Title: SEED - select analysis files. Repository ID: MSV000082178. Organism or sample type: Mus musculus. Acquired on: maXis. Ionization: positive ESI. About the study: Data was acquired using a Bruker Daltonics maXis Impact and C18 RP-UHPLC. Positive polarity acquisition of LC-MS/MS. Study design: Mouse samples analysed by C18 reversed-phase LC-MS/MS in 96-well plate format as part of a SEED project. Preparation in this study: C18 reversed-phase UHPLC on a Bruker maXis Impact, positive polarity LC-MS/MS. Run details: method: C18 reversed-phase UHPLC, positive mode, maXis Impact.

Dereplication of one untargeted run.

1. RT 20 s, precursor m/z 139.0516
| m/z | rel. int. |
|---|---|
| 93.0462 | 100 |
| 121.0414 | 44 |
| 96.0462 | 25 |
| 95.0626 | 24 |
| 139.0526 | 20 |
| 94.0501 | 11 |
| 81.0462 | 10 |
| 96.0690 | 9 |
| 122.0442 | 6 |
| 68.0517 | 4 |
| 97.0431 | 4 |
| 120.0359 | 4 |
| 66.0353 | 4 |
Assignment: [M+H]+ of C6H6N2O2. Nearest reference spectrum Urocanic acid, O=C(O)C=Cc1c[nH]cn1; the fit is partial, so an isomer is as likely.
Peaks:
m/z 66.0353 C4H4N+ loss of C2H3NO2
m/z 68.0517 C4H6N+ loss of C2HNO2
m/z 93.0462 C5H5N2+ loss of CH2O2
m/z 95.0626 C5H7N2+ loss of CO2
m/z 121.0414 C6H5N2O+ loss of H2O
m/z 139.0526 precursor

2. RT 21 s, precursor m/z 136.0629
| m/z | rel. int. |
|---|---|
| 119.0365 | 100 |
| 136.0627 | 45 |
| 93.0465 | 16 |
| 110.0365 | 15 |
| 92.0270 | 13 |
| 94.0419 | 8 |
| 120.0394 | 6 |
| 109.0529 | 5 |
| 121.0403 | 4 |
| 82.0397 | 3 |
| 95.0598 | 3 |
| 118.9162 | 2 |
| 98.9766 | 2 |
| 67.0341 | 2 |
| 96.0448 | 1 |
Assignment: Level 3: C5H5N5 | [M+H]+ | Adenine or isomer | Nc1ncnc2[nH]cnc12.
Peaks:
m/z 82.0397 C3H4N3+ loss of C2H2N2
m/z 94.0419 C4H4N3+ loss of CH2N2
m/z 109.0529 C4H5N4+ loss of HCN
m/z 119.0365 C5H3N4+ loss of NH3
m/z 136.0627 precursor

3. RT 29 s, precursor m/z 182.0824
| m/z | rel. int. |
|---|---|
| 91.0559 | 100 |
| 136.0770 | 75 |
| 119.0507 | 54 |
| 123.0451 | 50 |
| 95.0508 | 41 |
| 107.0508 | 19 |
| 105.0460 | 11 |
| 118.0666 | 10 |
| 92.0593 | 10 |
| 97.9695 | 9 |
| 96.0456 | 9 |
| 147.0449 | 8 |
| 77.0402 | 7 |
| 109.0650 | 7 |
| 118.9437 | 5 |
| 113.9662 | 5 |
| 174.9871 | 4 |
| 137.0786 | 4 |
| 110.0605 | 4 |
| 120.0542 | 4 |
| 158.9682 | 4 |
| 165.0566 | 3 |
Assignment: Neutral formula C9H11NO3 ([M+H]+); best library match Tyrosine, SMILES NC(Cc1ccc(O)cc1)C(=O)O. Regioisomers cannot be ruled out by MS2.
Peaks:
m/z 77.0402 C6H5+ phenyl
m/z 91.0559 C7H7+ benzyl/tropylium
m/z 95.0508 C6H7O+ loss of C3H5NO2
m/z 107.0508 C7H7O+ hydroxybenzyl
m/z 109.0650 C7H9O+ loss of C2H3NO2
m/z 118.0666 C8H8N+ loss of CH2O2 + H2O
m/z 119.0507 C8H7O+ loss of CH5NO2
m/z 123.0451 C7H7O2+ loss of C2H5NO
m/z 136.0770 C8H10NO+ tyrosine immonium
m/z 147.0449 C9H7O2+ loss of H2O + NH3
m/z 165.0566 C9H9O3+ loss of NH3

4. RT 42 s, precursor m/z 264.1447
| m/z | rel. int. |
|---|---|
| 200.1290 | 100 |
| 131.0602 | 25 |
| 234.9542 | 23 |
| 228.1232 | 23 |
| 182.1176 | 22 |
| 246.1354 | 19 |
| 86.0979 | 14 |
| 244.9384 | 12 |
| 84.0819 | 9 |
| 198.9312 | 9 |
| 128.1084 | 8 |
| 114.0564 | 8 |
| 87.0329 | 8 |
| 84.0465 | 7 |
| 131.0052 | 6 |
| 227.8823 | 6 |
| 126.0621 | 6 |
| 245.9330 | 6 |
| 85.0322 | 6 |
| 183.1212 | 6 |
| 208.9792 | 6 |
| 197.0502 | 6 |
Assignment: Likely formula C11H21NO6 ([M+H]+, ion C11H22NO6+). Confidence 0.80.
Peaks:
m/z 84.0465 C4H6NO+
m/z 84.0819 C5H10N+
m/z 86.0979 C5H12N+
m/z 114.0564 C5H8NO2+
m/z 128.1084 C7H14NO+
m/z 182.1176 C10H16NO2+ loss of CH6O4
m/z 200.1290 C10H18NO3+ loss of CH2O2 + H2O
m/z 228.1232 C11H18NO4+ loss of 2 H2O
m/z 246.1354 C11H20NO5+ loss of H2O

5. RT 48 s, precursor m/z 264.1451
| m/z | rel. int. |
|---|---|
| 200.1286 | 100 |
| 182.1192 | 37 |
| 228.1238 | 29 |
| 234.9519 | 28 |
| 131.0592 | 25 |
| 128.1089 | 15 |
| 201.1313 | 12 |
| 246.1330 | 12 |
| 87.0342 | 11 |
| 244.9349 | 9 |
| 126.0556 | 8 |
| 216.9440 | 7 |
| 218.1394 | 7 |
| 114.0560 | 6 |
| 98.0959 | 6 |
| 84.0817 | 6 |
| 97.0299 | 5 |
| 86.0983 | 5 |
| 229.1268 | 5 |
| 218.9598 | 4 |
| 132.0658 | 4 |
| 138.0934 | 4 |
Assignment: Likely formula C11H21NO6 ([M+H]+, ion C11H22NO6+). Likely class: Carboxylic acids and derivatives. Confidence 0.96.
Peaks:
m/z 84.0817 C5H10N+
m/z 86.0983 C5H12N+
m/z 97.0299 C5H5O2+
m/z 98.0959 C6H12N+
m/z 114.0560 C5H8NO2+
m/z 126.0556 C6H8NO2+
m/z 128.1089 C7H14NO+
m/z 132.0658 C5H10NO3+
m/z 182.1192 C10H16NO2+ loss of CH6O4
m/z 200.1286 C10H18NO3+ loss of CH2O2 + H2O
m/z 218.1394 C10H20NO4+ loss of CH2O2
m/z 228.1238 C11H18NO4+ loss of 2 H2O
m/z 246.1330 C11H20NO5+ loss of H2O
Ranked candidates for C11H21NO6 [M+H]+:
CC(C)CC(NCC(=O)C(O)C(O)CO)C(=O)O (0.19)
CC(C)CC(NCC1(O)OCC(O)C1O)C(=O)O (in silico) (0.16)
other (0.65)

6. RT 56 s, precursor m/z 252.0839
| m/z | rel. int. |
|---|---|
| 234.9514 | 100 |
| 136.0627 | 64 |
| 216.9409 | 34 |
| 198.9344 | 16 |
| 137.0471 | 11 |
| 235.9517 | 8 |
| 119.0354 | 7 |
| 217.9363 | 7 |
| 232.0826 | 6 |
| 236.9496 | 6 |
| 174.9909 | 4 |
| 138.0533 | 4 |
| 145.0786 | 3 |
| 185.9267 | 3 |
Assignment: Unknown.

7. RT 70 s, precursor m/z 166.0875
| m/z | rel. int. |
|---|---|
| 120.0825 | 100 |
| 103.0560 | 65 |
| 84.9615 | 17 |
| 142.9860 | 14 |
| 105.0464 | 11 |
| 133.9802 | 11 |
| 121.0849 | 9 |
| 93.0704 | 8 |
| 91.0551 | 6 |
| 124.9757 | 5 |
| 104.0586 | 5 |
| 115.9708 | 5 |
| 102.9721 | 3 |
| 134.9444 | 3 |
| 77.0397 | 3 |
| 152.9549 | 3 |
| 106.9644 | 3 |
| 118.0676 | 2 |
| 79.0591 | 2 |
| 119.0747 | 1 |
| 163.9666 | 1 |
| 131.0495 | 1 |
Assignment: Phenylalanine, NC(Cc1ccccc1)C(=O)O; C9H11NO2, [M+H]+. No standard was run. Confidence 0.91.
Peaks:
m/z 91.0551 C7H7+ benzyl/tropylium
m/z 93.0704 C7H9+ loss of C2H3NO2
m/z 103.0560 C8H7+ loss of CH5NO2
m/z 120.0825 C8H10N+ phenylalanine immonium
Ranked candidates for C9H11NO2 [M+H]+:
Phenylalanine, NC(Cc1ccccc1)C(=O)O (0.91)
other (0.09)

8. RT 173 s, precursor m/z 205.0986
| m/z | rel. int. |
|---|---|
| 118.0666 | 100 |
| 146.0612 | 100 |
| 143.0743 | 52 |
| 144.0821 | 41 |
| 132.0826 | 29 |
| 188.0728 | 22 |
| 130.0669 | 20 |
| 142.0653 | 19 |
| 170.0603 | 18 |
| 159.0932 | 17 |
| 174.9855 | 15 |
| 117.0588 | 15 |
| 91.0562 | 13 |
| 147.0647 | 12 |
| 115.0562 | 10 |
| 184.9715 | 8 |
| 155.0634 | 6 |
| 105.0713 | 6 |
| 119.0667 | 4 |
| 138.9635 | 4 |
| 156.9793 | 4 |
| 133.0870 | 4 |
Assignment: Putatively Tryptophan (C11H12N2O2, [M+H]+): NC(Cc1c[nH]c2ccccc12)C(=O)O.
Peaks:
m/z 91.0562 C7H7+
m/z 115.0562 C9H7+ loss of C2H6N2O2
m/z 118.0666 C8H8N+ loss of C3H5NO2
m/z 130.0669 C9H8N+ indolylmethyl (quinolinium)
m/z 132.0826 C9H10N+ loss of C2H3NO2
m/z 142.0653 C10H8N+ loss of CH5NO2
m/z 144.0821 C10H10N+ loss of CH3NO2
m/z 146.0612 C9H8NO+ loss of C2H5NO
m/z 159.0932 C10H11N2+ tryptophan immonium
m/z 170.0603 C11H8NO+ loss of H2O + NH3
m/z 188.0728 C11H10NO2+ loss of NH3

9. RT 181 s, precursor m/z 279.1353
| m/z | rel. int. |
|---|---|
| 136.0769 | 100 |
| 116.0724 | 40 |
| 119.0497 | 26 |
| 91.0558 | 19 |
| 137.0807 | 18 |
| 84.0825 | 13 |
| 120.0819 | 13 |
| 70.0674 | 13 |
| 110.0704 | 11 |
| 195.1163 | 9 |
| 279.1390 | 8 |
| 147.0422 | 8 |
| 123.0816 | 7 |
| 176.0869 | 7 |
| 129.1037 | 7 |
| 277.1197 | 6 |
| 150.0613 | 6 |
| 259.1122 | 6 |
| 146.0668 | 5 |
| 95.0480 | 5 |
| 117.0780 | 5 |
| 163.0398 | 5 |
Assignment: Likely formula C14H18N2O4 ([M+H]+, ion C14H19N2O4+). Confidence 0.94.
Peaks:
m/z 70.0674 C4H8N+
m/z 84.0825 C5H10N+
m/z 91.0558 C7H7+
m/z 116.0724 C5H10NO2+
m/z 119.0497 C8H7O+
m/z 120.0819 C8H10N+
m/z 123.0816 C8H11O+
m/z 129.1037 C6H13N2O+
m/z 136.0769 C8H10NO+
m/z 147.0422 C4H7N2O4+
m/z 163.0398 C9H7O3+
m/z 195.1163 C10H15N2O2+ loss of C4H4O2
m/z 279.1390 precursor
Ranked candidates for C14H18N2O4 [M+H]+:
tyrosyl-proline, NC(Cc1ccc(O)cc1)C(=O)N1CCCC1C(=O)O (0.30)
other (0.70)

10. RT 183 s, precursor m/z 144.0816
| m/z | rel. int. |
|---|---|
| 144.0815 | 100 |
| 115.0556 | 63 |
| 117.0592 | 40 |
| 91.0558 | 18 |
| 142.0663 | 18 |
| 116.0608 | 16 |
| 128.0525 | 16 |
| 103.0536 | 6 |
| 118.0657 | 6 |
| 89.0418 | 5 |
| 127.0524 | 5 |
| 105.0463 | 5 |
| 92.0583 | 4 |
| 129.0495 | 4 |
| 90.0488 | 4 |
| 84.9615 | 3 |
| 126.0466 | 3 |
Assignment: Ion formula C10H10N+; adduct and structure open. Likely class: Indoles and derivatives. Confidence 1.00.
Peaks:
m/z 91.0558 C7H7+ loss of C3H3N
m/z 103.0536 C8H7+ loss of C2H3N
m/z 115.0556 C9H7+ loss of CH3N
m/z 118.0657 C8H8N+ loss of C2H2
m/z 144.0815 precursor

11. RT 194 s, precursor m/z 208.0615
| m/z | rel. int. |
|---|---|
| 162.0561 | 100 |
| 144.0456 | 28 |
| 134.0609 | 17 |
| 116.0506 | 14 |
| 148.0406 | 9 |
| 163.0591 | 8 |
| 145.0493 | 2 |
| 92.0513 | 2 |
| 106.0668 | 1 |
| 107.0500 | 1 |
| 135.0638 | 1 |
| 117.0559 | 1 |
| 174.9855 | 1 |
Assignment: Likely formula C10H9NO4 ([M+H]+, ion C10H10NO4+). Likely class: Indoles and derivatives. Confidence 1.00.
Peaks:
m/z 116.0506 C8H6N+ loss of C2H4O4
m/z 134.0609 C8H8NO+ loss of C2H2O3
m/z 144.0456 C9H6NO+ loss of CH2O2 + H2O
m/z 148.0406 C8H6NO2+ loss of C2H4O2
m/z 162.0561 C9H8NO2+ loss of CH2O2
Ranked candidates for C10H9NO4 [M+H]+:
2-(7-hydroxy-2-oxo-1,3-dihydroindol-3-yl)acetic acid, O=C(O)CC1C(=O)Nc2c(O)cccc21 (0.14)
2-(6-hydroxy-2-oxo-1,3-dihydroindol-3-yl)acetic acid, O=C(O)CC1C(=O)Nc2cc(O)ccc21 (0.05)
2-(5-hydroxy-2-oxo-1,3-dihydroindol-3-yl)acetic acid, O=C(O)CC1C(=O)Nc2ccc(O)cc21 (in silico) (0.03)
other (0.78)

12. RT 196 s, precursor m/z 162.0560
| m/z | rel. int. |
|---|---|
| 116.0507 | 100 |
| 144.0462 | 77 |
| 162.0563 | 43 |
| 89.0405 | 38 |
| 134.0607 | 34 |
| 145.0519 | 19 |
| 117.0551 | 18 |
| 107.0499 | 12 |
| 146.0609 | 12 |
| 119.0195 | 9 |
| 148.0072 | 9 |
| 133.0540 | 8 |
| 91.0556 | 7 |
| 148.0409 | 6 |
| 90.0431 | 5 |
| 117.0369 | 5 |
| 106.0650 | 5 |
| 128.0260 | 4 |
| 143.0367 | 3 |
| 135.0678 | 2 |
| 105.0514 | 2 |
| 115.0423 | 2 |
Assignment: Ion formula C9H8NO2+; adduct and structure open. Likely class: Quinolines and derivatives. Possibly formed in the source. Confidence 1.00.
Peaks:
m/z 89.0405 C7H5+ loss of C2H3NO2
m/z 91.0556 C7H7+ loss of C2HNO2
m/z 106.0650 C7H8N+ loss of C2O2
m/z 107.0499 C7H7O+ loss of C2HNO
m/z 116.0507 C8H6N+ loss of CH2O2
m/z 134.0607 C8H8NO+ loss of CO
m/z 144.0462 C9H6NO+ loss of H2O
m/z 148.0409 C8H6NO2+ loss of CH2
m/z 162.0563 precursor

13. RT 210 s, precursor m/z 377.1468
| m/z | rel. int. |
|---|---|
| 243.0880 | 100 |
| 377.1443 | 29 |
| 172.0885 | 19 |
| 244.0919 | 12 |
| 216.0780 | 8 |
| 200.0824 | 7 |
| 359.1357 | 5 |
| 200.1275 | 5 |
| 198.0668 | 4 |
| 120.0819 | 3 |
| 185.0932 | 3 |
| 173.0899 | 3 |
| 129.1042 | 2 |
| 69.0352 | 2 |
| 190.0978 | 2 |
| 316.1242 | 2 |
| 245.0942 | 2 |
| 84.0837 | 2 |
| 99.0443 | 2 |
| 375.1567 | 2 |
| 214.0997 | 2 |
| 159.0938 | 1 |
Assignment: C17H20N4O6, [M+H]+: Riboflavin or an isomer (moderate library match). Cc1cc2nc3c(=O)[nH]c(=O)nc-3n(CC(O)C(O)C(O)CO)c2cc1C.
Peaks:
m/z 69.0352 C4H5O+
m/z 99.0443 C5H7O2+
m/z 172.0885 C10H10N3+
m/z 198.0668 C11H8N3O+
m/z 200.0824 C11H10N3O+
m/z 359.1357 C17H19N4O5+ loss of H2O
m/z 377.1443 precursor

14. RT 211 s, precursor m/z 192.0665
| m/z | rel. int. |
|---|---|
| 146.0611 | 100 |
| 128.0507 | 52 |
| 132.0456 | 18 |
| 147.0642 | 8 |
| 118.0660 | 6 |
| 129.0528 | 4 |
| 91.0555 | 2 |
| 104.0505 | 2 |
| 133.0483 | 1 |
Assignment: Neutral formula C10H9NO3 ([M+H]+); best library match (2-oxo-2,3-dihydro-1H-indol-3-yl)acetic acid, SMILES O=C(O)CC1C(O)=Nc2ccccc21. Could also be 2-oxo-1,2,3,4-tetrahydroquinoline-4-carboxylic acid (O=C1CC(C(=O)O)c2ccccc2N1).
Peaks:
m/z 91.0555 C7H7+
m/z 104.0505 C7H6N+ loss of C3H4O3
m/z 118.0660 C8H8N+ loss of C2H2O3
m/z 128.0507 C9H6N+ loss of CH2O2 + H2O
m/z 132.0456 C8H6NO+ loss of C2H4O2
m/z 146.0611 C9H8NO+ loss of CH2O2

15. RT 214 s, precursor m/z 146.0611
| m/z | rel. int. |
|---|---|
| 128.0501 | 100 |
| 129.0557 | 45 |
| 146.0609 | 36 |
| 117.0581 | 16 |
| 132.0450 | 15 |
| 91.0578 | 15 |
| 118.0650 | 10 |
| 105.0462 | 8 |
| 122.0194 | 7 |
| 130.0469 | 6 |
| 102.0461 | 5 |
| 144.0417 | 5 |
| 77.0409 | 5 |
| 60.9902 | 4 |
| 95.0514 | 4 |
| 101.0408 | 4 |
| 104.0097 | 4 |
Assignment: Ion formula C9H8NO+; adduct and structure open. Confidence 1.00.
Peaks:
m/z 77.0409 C6H5+ loss of C3H3NO
m/z 101.0408 C8H5+ loss of CH3NO
m/z 118.0650 C8H8N+ loss of CO
m/z 128.0501 C9H6N+ loss of H2O
m/z 132.0450 C8H6NO+ loss of CH2
m/z 146.0609 precursor

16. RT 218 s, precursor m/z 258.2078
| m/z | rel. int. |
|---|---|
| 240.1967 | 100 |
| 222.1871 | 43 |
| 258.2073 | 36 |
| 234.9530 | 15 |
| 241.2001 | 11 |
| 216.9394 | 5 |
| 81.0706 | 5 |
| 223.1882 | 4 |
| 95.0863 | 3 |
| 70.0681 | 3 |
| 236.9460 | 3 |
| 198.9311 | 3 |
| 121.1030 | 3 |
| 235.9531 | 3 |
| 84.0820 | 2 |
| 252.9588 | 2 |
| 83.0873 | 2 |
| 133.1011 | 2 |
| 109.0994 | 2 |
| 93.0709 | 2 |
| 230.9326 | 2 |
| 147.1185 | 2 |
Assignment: Likely formula C14H27NO3 ([M+H]+, ion C14H28NO3+). Confidence 0.97.
Peaks:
m/z 81.0706 C6H9+
m/z 222.1871 C14H24NO+ loss of 2 H2O
m/z 240.1967 C14H26NO2+ loss of H2O
m/z 258.2073 precursor

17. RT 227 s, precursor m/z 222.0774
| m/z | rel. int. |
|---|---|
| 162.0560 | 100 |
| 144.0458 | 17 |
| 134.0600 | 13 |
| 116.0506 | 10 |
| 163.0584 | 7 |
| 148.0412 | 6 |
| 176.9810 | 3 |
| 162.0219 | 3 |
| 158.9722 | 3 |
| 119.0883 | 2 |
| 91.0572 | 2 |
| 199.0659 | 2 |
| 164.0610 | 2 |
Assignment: Likely formula C11H11NO4 ([M+H]+, ion C11H12NO4+). Likely class: Indoles and derivatives. Confidence 0.99.
Peaks:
m/z 116.0506 C8H6N+
m/z 134.0600 C8H8NO+ loss of C3H4O3
m/z 144.0458 C9H6NO+ loss of C2H6O3
m/z 148.0412 C8H6NO2+ loss of C3H6O2
m/z 162.0560 C9H8NO2+ loss of C2H4O2
Ranked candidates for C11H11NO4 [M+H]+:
Methyl 5-hydroxyoxindole-3-acetate, COC(=O)CC1C(=O)Nc2ccc(O)cc21 (0.11)
3,5-dihydroxy-3-(2-oxopropyl)-1H-indol-2-one, CC(=O)CC1(O)C(=O)Nc2ccc(O)cc21 (0.05)
other (0.84)

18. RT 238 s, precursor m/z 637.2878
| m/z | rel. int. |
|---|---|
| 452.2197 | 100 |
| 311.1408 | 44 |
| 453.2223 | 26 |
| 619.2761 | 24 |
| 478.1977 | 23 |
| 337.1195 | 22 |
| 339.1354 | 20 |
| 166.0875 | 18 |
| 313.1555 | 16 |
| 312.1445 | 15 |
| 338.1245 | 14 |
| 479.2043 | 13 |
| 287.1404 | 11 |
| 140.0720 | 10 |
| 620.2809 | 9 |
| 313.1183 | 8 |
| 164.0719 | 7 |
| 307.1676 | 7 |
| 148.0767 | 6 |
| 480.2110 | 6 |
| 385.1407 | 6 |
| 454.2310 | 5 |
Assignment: Likely formula C33H40N4O9 ([M+H]+, ion C33H41N4O9+). Confidence 0.94.
Peaks:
m/z 140.0720 C7H10NO2+
m/z 148.0767 C9H10NO+
m/z 164.0719 C9H10NO2+
m/z 166.0875 C9H12NO2+
m/z 287.1404 C16H19N2O3+
m/z 307.1676 C16H23N2O4+
m/z 311.1408 C18H19N2O3+
m/z 452.2197 C25H30N3O5+
m/z 454.2310 C32H28N3+
m/z 619.2761 C33H39N4O8+ loss of H2O
Ranked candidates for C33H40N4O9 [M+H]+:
CC1=C(CCC(=O)O)C(=Cc2[nH]c(CC3NC(=O)C(C(O)CO)=C3C)c(C)c2CCC(=O)O)N=C1C=C1NC(=O)C(C)=C1CCO (in silico) (0.06)
Cc1c(C=O)[nH]c(Cc2[nH]c3c(c2C)C(=O)C(C(=O)O)C3c2[nH]c(CC3NC(=O)C(CO)C3C)c(C)c2CCC(=O)O)c1CCO (in silico) (0.04)
other (0.90)

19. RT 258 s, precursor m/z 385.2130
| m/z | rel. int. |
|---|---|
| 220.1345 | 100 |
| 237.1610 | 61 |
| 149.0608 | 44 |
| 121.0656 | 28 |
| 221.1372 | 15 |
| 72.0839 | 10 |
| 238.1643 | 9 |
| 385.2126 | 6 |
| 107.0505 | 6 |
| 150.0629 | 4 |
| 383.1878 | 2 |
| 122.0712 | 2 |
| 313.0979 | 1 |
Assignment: Ion formula C22H29N2O4+; adduct and structure open. Confidence 0.99.
Peaks:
m/z 107.0505 C7H7O+
m/z 121.0656 C8H9O+
m/z 149.0608 C9H9O2+
m/z 220.1345 C13H18NO2+
m/z 237.1610 C13H21N2O2+
m/z 385.2126 precursor

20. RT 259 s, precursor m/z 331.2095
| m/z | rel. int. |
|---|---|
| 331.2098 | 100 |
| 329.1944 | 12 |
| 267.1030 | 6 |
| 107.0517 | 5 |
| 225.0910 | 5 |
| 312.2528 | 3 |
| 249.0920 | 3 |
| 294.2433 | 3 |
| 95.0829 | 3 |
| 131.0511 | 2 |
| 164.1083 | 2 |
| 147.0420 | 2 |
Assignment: No confident match or formula.

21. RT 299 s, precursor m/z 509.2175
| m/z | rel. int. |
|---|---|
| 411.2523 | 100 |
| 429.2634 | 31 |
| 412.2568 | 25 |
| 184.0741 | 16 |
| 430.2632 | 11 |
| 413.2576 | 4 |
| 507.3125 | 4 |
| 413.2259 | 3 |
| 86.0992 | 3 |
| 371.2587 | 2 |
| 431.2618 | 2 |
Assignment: Likely formula C24H38O8S ([M+Na]+, ion C24H38NaO8S+). Confidence 0.98.
Peaks:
m/z 411.2523 C24H36NaO4+ loss of H2O4S
m/z 429.2634 C24H38NaO5+ loss of SO3
Ranked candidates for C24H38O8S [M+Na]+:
CC(CCC(=O)O)C1CCC2C3C(O)CC4CC(OS(=O)(=O)O)CCC4(C)C3CC(=O)C12C (in silico) (0.13)
CC(CCC(=O)O)C1CCC2C3C(OS(=O)(=O)O)CC4CC(=O)CCC4(C)C3CC(O)C12C (0.13)
CC(CCC(=O)O)C1CCC2C3C(=O)CC4CC(O)CCC4(C)C3CC(OS(=O)(=O)O)C12C (in silico) (0.03)
other (0.71)

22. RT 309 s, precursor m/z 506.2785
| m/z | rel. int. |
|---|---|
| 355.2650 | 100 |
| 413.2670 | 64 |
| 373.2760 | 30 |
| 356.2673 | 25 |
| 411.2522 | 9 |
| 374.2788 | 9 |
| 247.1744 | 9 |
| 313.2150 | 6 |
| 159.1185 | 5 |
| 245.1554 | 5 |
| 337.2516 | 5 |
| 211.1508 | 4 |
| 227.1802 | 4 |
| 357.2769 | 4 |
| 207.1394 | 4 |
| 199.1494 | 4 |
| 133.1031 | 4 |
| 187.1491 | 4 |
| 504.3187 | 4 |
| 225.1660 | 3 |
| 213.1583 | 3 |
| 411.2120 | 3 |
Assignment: Unassigned.

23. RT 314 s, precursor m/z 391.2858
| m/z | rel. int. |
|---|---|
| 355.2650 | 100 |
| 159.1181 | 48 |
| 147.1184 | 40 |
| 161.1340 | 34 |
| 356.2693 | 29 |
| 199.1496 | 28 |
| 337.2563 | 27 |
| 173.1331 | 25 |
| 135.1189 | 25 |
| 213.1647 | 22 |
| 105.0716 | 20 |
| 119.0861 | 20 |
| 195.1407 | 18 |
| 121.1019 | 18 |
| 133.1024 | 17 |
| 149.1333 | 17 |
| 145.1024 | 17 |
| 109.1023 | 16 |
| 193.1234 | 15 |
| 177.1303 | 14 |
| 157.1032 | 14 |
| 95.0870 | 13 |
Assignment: Likely formula C24H38O4 ([M+H]+, ion C24H39O4+). Likely class: Steroids and steroid derivatives. Confidence 0.81.
Peaks:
m/z 95.0870 C7H11+
m/z 105.0716 C8H9+
m/z 109.1023 C8H13+
m/z 119.0861 C9H11+
m/z 121.1019 C9H13+
m/z 133.1024 C10H13+
m/z 135.1189 C10H15+
m/z 145.1024 C11H13+
m/z 147.1184 C11H15+
m/z 149.1333 C11H17+
m/z 157.1032 C12H13+
m/z 159.1181 C12H15+
m/z 161.1340 C12H17+
m/z 173.1331 C13H17+
m/z 177.1303 C12H17O+
m/z 193.1234 C12H17O2+
m/z 195.1407 C12H19O2+
m/z 199.1496 C15H19+
m/z 213.1647 C16H21+
m/z 337.2563 C24H33O+ loss of 3 H2O
m/z 355.2650 C24H35O2+ loss of 2 H2O
Ranked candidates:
CC(CCC(=O)O)C1CCC2C3CC(=O)C4CC(O)CCC4(C)C3CCC12C as [M+H]+ (0.16)
3beta,7beta-Dihydroxychol-5-en-24-oic Acid, CC(CCC(=O)O)C1CCC2C3C(O)C=C4CC(O)CCC4(C)C3CCC12C as [M+H]+ (0.06)
Muricholic acid, CC(CCC(=O)O)C1CCC2C3C(O)C(O)C4CC(O)CCC4(C)C3CCC12C as [M+H-H2O]+ (0.04)
12alpha-hydroxy-3-oxo-5beta-cholan-24-oate, CC(CCC(=O)O)C1CCC2C3CCC4CC(=O)CCC4(C)C3CC(O)C12C as [M+H]+ (0.04)
other (0.70)

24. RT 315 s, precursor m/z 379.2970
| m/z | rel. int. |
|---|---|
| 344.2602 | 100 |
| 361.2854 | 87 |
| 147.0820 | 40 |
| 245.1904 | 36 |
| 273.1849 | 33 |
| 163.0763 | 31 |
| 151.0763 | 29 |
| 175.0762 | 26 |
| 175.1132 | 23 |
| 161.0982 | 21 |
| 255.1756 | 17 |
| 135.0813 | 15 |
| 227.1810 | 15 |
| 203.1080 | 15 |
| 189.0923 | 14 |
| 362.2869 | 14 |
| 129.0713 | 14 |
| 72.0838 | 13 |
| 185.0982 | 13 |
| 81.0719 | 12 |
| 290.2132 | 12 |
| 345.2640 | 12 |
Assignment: Likely formula C22H38N2O3 ([M+H]+, ion C22H39N2O3+). Confidence 0.85.
Peaks:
m/z 81.0719 C6H9+
m/z 129.0713 C10H9+
m/z 135.0813 C9H11O+
m/z 147.0820 C10H11O+
m/z 151.0763 C9H11O2+
m/z 161.0982 C11H13O+
m/z 163.0763 C10H11O2+
m/z 175.0762 C11H11O2+
m/z 175.1132 C12H15O+
m/z 185.0982 C13H13O+
m/z 189.0923 C12H13O2+
m/z 203.1080 C13H15O2+
m/z 290.2132 C18H28NO2+ loss of C4H11NO
m/z 344.2602 C22H34NO2+ loss of H2O + NH3
m/z 361.2854 C22H37N2O2+ loss of H2O

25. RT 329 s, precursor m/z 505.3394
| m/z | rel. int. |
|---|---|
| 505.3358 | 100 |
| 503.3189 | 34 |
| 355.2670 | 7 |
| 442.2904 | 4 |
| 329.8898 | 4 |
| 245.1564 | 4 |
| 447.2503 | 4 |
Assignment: No confident match or formula.
